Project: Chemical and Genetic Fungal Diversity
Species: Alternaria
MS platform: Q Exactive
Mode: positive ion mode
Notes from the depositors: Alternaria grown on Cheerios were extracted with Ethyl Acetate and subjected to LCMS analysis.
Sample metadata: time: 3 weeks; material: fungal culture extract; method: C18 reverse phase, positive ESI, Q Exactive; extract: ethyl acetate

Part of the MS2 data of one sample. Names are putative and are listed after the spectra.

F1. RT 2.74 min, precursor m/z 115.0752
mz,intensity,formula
69.070,100,C5H9+ (CH2O2 lost)
57.070,85,C4H9+ (C2H2O2 lost)
79.054,52,C6H7+ (2 H2O lost)
115.075,41,C6H11O2+ (precursor)
97.065,41,C6H9O+ (H2O lost)
67.054,11,C5H7+ (CH4O2 lost)
55.054,10,C4H7+ (C2H4O2 lost)
70.065,9,
71.049,8,C4H7O+ (C2H4O lost)
55.018,7,C3H3O+ (C3H8O lost)
73.065,6,C4H9O+ (C2H2O lost)
98.096,5,
96.081,4,
72.081,4,
69.033,4,
70.073,4,
73.028,4,
87.044,3,
F2. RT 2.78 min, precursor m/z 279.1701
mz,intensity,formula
86.096,100,C5H12N+ (C10H11NO3 lost)
120.080,26,C8H10N+ (C7H13NO3 lost)
179.070,7,
166.086,6,C9H12NO2+ (C6H11NO lost)
81.070,5,
69.070,5,C5H9+
137.023,5,
279.169,5,C15H23N2O3+ (precursor)
161.059,5,
95.085,5,
67.054,3,
87.100,3,
109.101,3,
149.023,2,
109.028,2,
F3. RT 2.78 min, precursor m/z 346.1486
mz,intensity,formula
107.049,100,C7H7O+
135.044,58,C8H7O2+
119.049,54,C8H7O+
95.049,48,C6H7O+
111.044,44,C6H7O2+
73.028,40,C3H5O2+
274.020,38,
282.064,36,
179.070,36,C10H11O3+ (C5H13NO5 lost)
123.080,30,C8H11O+
153.054,30,C8H9O3+ (C7H15NO5 lost)
79.054,27,C6H7+
133.064,27,C9H9O+
69.033,25,C4H5O+
311.112,24,C15H19O7+ (H2O + NH3 lost)
254.069,20,
105.070,19,C8H9+
115.039,18,C5H7O3+
F4. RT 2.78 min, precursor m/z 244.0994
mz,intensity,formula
244.099,100,C11H18NO3S+ (precursor)
181.109,56,C10H15NO2+•
95.073,48,
226.089,23,C11H16NO2S+ (H2O lost)
135.104,17,C9H13N+•
227.097,15,C11H17NO2S+•
120.081,12,C8H10N+ (C3H8O3S lost)
86.096,12,C5H12N+ (C6H6O3S lost)
198.092,12,
128.107,10,C7H14NO+ (C4H4O2S lost)
68.049,6,C4H6N+ (C7H12O3S lost)
163.099,5,
215.117,5,
94.065,5,C6H8N+ (C5H10O3S lost)
127.021,4,C6H7OS+ (C5H11NO2 lost)
166.085,4,C9H12NO2+ (C2H6OS lost)
178.086,4,C10H12NO2+ (CH6OS lost)
122.096,4,C8H12N+ (C3H6O3S lost)
F5. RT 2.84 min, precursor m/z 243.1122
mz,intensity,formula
120.081,100,C8H10N+ (C6H5NO2 lost)
68.049,74,C4H6N+ (C10H9NO2 lost)
215.118,61,C13H15N2O+ (CO lost)
187.123,24,C12H15N2+ (C2O2 lost)
70.065,11,C4H8N+ (C10H7NO2 lost)
129.110,7,
128.107,7,
151.072,6,
243.113,6,C14H15N2O2+ (precursor)
170.096,5,C12H12N+ (C2H3NO2 lost)
183.102,5,
216.121,4,
165.091,4,C10H13O2+ (C4H2N2 lost)
158.096,4,C11H12N+ (C3H3NO2 lost)
207.084,4,
183.065,4,
95.073,4,
224.127,4,
F6. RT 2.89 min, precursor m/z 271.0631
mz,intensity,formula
271.063,100,C12H15O5S+ (precursor)
95.049,86,C6H7O+ (C6H8O4S lost)
165.054,83,C9H9O3+ (C3H6O2S lost)
179.070,41,C10H11O3+ (C2H4O2S lost)
167.070,34,C9H11O3+ (C3H4O2S lost)
137.059,33,C8H9O2+ (C4H6O3S lost)
227.091,31,C11H15O5+ (CS lost)
183.047,28,C9H11O2S+ (C3H4O3 lost)
133.065,24,C9H9O+ (C3H6O4S lost)
67.054,23,C5H7+
91.054,23,C7H7+ (C5H8O5S lost)
81.070,23,C6H9+ (C6H6O5S lost)
151.075,22,C9H11O2+ (C3H4O3S lost)
119.049,20,C8H7O+ (C4H8O4S lost)
105.070,19,C8H9+ (C4H6O5S lost)
81.033,18,C5H5O+ (C7H10O4S lost)
109.065,16,C7H9O+ (C5H6O4S lost)
165.037,15,C9H9OS+ (C3H6O4 lost)
F7. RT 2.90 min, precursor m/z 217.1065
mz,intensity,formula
139.075,100,C8H11O2+ (C2H6O3 lost)
111.080,50,C7H11O+ (C3H6O4 lost)
157.086,49,C8H13O3+ (C2H4O2 lost)
101.023,24,C4H5O3+ (C6H12O2 lost)
183.101,19,
121.065,17,C8H9O+ (C2H8O4 lost)
97.065,16,C6H9O+ (C4H8O4 lost)
93.070,16,C7H9+ (C3H8O5 lost)
95.049,15,C6H7O+ (C4H10O4 lost)
79.054,13,C6H7+ (C4H10O5 lost)
62.060,13,
181.086,12,C10H13O3+ (2 H2O lost)
85.065,11,C5H9O+ (C5H8O4 lost)
176.972,10,
217.104,9,
199.097,8,
83.085,8,C6H11+ (C4H6O5 lost)
69.070,7,C5H9+ (C5H8O5 lost)
F8. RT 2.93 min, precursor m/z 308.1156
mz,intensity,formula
181.086,100,C10H13O3+ (C2H9NO3S lost)
199.096,89,C10H15O4+ (C2H7NO2S lost)
273.078,79,C12H17O5S+ (H2O + NH3 lost)
163.075,29,C10H11O2+ (C2H11NO4S lost)
291.090,27,
79.054,26,C6H7+
123.044,25,C7H7O2+ (C5H15NO4S lost)
135.080,25,C9H11O+ (C3H11NO5S lost)
249.073,24,
99.080,24,C6H11O+
107.049,22,C7H7O+
81.070,21,C6H9+
227.073,21,C11H15O3S+ (CH7NO3 lost)
57.034,19,C3H5O+
98.096,17,
255.069,17,C12H15O4S+ (2 H2O + NH3 lost)
153.091,15,C9H13O2+ (C3H9NO4S lost)
120.080,15,
F9. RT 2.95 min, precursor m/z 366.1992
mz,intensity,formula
366.198,100,C16H29N3NaO5+ (precursor)
263.173,57,C13H24N2NaO2+ (C3H5NO3 lost)
165.100,55,C7H14N2NaO+
211.105,42,C8H16N2NaO3+ (C8H13NO2 lost)
128.107,38,C7H14NO+
156.102,25,C8H14NO2+
166.084,21,C7H13NNaO2+
196.094,16,C8H15NNaO3+ (C8H14N2O2 lost)
241.191,8,C13H25N2O2+ (C3H4NNaO3 lost)
154.084,6,C6H13NNaO2+
264.176,5,
281.183,4,C13H26N2NaO3+ (C3H3NO2 lost)
347.146,3,
177.100,3,C8H14N2NaO+ (C8H15NO4 lost)
151.073,2,C7H12NaO2+
100.112,2,C6H14N+
304.199,2,
212.108,2,
F10. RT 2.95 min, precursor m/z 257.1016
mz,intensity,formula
113.059,100,C6H9O2+ (C6H8O4 lost)
137.059,99,C8H9O2+ (C4H8O4 lost)
179.070,78,C10H11O3+ (C2H6O3 lost)
95.049,52,C6H7O+ (C6H10O5 lost)
151.075,49,C9H11O2+ (C3H6O4 lost)
107.049,44,C7H7O+ (C5H10O5 lost)
153.054,36,C8H9O3+ (C4H8O3 lost)
85.065,36,C5H9O+ (C7H8O5 lost)
197.080,35,C10H13O4+ (C2H4O2 lost)
135.044,24,C8H7O2+ (C4H10O4 lost)
101.060,20,C5H9O2+ (C7H8O4 lost)
163.072,17,
123.117,13,C9H15+ (C3H2O6 lost)
161.059,13,C10H9O2+ (C2H8O4 lost)
123.007,12,
83.049,12,C5H7O+ (C7H10O5 lost)
109.065,12,C7H9O+ (C5H8O5 lost)
125.060,12,C7H9O2+ (C5H8O4 lost)
F11. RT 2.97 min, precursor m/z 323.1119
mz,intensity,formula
151.039,100,C8H7O3+ (C8H12O4 lost)
305.101,45,C16H17O6+ (H2O lost)
99.044,36,C5H7O2+
323.111,29,C16H19O7+ (precursor)
153.054,23,C8H9O3+ (C8H10O4 lost)
207.065,21,C11H11O4+ (C5H8O3 lost)
165.054,20,C9H9O3+ (C7H10O4 lost)
287.091,18,C16H15O5+ (2 H2O lost)
277.106,16,C15H17O5+ (CH2O2 lost)
97.028,15,C5H5O2+
259.096,13,C15H15O4+ (CH2O2 + H2O lost)
203.070,9,C12H11O3+ (C4H8O4 lost)
205.085,9,C12H13O3+ (C4H6O4 lost)
152.042,7,
135.044,7,C8H7O2+ (C8H12O5 lost)
245.044,7,C13H9O5+ (C3H10O2 lost)
245.080,7,C14H13O4+ (C2H6O3 lost)
209.081,6,C11H13O4+ (C5H6O3 lost)
F12. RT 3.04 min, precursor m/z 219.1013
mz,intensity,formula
173.096,100,C12H13O+ (CH2O2 lost)
131.049,79,C9H7O+ (C4H8O2 lost)
219.100,33,C13H15O3+ (precursor)
177.054,8,C10H9O3+ (C3H6 lost)
174.099,7,
132.052,4,
145.101,3,
100.039,3,
149.059,3,
131.085,2,

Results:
F1 (115.0752): Composition C6H11O2+; not identified further.
F2 (279.1701): Tentative: H-Leu-Phe-OH (C15H22N2O3, [M+H]+), CC(C)CC(N)C(=O)NC(Cc1ccccc1)C(=O)O, or a close isomer. (Organic acids and derivatives > Carboxylic acids and derivatives)
F3 (346.1486): C15H24NO8+; most likely C15H20O8 as [M+NH4]+. No structure assigned.
F4 (244.0994): Level 4: C11H17NO3S | [M+H]+.
F5 (243.1122): Composition C14H15N2O2+; not identified further. Class: Carboxylic acids and derivatives.
F6 (271.0631): Composition C12H15O5S+; not identified further.
F7 (217.1065): Composition C10H17O5+; not identified further.
F8 (308.1156): C12H22NO6S+; most likely C12H18O6S as [M+NH4]+. No structure assigned.
F9 (366.1992): C16H29N3NaO5+; most likely C16H29N3O5 as [M+Na]+. No structure assigned.
F10 (257.1016): C12H17O6+; most likely C12H16O6 as [M+H]+. No structure assigned.
F11 (323.1119): Composition C16H19O7+; not identified further.
F12 (219.1013): Composition C13H15O3+; not identified further.
